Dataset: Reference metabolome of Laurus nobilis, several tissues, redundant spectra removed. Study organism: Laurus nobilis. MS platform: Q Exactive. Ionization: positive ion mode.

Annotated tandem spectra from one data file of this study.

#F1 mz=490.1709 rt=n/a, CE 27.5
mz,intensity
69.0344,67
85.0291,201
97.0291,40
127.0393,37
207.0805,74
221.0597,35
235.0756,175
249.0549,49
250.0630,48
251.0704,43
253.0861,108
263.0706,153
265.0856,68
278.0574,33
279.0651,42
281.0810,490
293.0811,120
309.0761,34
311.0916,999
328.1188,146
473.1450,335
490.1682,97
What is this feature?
C24H28NO10+; most likely C24H27NO10 as [M+H]+. No structure assigned. Confidence 0.82.
Fragment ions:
- 490.1682 = C24H28NO10+ precursor
- 473.1450 = C24H25O10+
- 328.1188 = C18H18NO5+
- 311.0916 = C18H15O5+
- 293.0811 = C18H13O4+
- 281.0810 = C17H13O4+
- 279.0651 = C17H11O4+
- 263.0706 = C17H11O3+
- 253.0861 = C16H13O3+
- 251.0704 = C16H11O3+
- 249.0549 = C16H9O3+
- 235.0756 = C16H11O2+
- 207.0805 = C15H11O+
- 97.0291 = C5H5O2+
- 85.0291 = C4H5O2+
- 69.0344 = C4H5O+
Chance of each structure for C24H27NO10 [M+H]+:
- COc1cc2c(c(OC3OC(CO)C(O)C(O)C3O)c1)-c1c3c(c(O)c4c1C(C2)NCC4)OCO3 (in silico): 0.09
- COc1cc2c(cc1OC1OC(CO)C(O)C(O)C1O)CC1NCCc3c(O)c4c(c-2c31)OCO4 (in silico): 0.04
- none of these: 0.87

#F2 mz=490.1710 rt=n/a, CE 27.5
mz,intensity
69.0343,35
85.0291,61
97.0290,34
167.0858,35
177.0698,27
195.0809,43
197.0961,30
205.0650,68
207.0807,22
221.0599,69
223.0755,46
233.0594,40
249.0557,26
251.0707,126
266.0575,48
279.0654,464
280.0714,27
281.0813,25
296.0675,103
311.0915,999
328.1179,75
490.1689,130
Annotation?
The ion is C24H28NO10+. Confidence 1.00.
Fragment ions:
- 490.1689 = C24H28NO10+ precursor
- 328.1179 = C18H18NO5+
- 311.0915 = C18H15O5+
- 279.0654 = C17H11O4+
- 251.0707 = C16H11O3+
- 233.0594 = C16H9O2+
- 223.0755 = C15H11O2+
- 221.0599 = C15H9O2+
- 205.0650 = C15H9O+
- 195.0809 = C14H11O+
- 85.0291 = C4H5O2+

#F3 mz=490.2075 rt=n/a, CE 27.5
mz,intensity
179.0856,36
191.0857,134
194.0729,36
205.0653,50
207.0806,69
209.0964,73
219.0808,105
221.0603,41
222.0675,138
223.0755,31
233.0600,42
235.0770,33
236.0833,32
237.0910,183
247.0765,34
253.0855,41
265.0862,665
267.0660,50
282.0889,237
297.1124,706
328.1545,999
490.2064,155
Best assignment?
The ion is C25H32NO9+. Confidence 1.00.
Fragment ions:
- 490.2064 = C25H32NO9+ precursor
- 328.1545 = C19H22NO4+
- 297.1124 = C18H17O4+
- 282.0889 = C17H14O4+•
- 267.0660 = C16H11O4+
- 265.0862 = C17H13O3+
- 237.0910 = C16H13O2+
- 233.0600 = C16H9O2+
- 222.0675 = C15H10O2+•
- 221.0603 = C15H9O2+
- 219.0808 = C16H11O+
- 209.0964 = C15H13O+
- 207.0806 = C15H11O+
- 205.0653 = C15H9O+
- 191.0857 = C15H11+

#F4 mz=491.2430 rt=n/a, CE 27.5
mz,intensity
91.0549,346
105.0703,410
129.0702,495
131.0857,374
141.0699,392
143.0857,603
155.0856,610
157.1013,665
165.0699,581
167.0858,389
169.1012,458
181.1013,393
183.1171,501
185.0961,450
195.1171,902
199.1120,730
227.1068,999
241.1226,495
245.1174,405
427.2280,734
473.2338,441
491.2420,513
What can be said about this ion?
The ion is C30H35O6+. Confidence 0.97.
Fragment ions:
- 491.2420 = C30H35O6+ precursor
- 473.2338 = C30H33O5+
- 427.2280 = C29H31O3+
- 245.1174 = C15H17O3+
- 241.1226 = C16H17O2+
- 227.1068 = C15H15O2+
- 199.1120 = C14H15O+
- 195.1171 = C15H15+
- 185.0961 = C13H13O+
- 183.1171 = C14H15+
- 181.1013 = C14H13+
- 169.1012 = C13H13+
- 167.0858 = C13H11+
- 165.0699 = C13H9+
- 157.1013 = C12H13+
- 155.0856 = C12H11+
- 143.0857 = C11H11+
- 141.0699 = C11H9+
- 131.0857 = C10H11+
- 129.0702 = C10H9+
- 105.0703 = C8H9+
- 91.0549 = C7H7+

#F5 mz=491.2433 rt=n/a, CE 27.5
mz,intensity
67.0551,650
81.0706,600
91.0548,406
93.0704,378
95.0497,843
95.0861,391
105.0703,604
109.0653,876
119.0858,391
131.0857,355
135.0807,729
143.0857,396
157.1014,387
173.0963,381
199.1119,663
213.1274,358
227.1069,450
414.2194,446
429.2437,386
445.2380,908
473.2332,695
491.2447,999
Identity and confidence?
The ion is C30H35O6+. Confidence 0.98.
Fragment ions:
- 491.2447 = C30H35O6+ precursor
- 473.2332 = C30H33O5+
- 445.2380 = C29H33O4+
- 429.2437 = C29H33O3+
- 414.2194 = C28H30O3+•
- 227.1069 = C15H15O2+
- 213.1274 = C15H17O+
- 199.1119 = C14H15O+
- 173.0963 = C12H13O+
- 157.1014 = C12H13+
- 143.0857 = C11H11+
- 135.0807 = C9H11O+
- 131.0857 = C10H11+
- 119.0858 = C9H11+
- 109.0653 = C7H9O+
- 105.0703 = C8H9+
- 95.0861 = C7H11+
- 95.0497 = C6H7O+
- 93.0704 = C7H9+
- 91.0548 = C7H7+
- 81.0706 = C6H9+
- 67.0551 = C5H7+
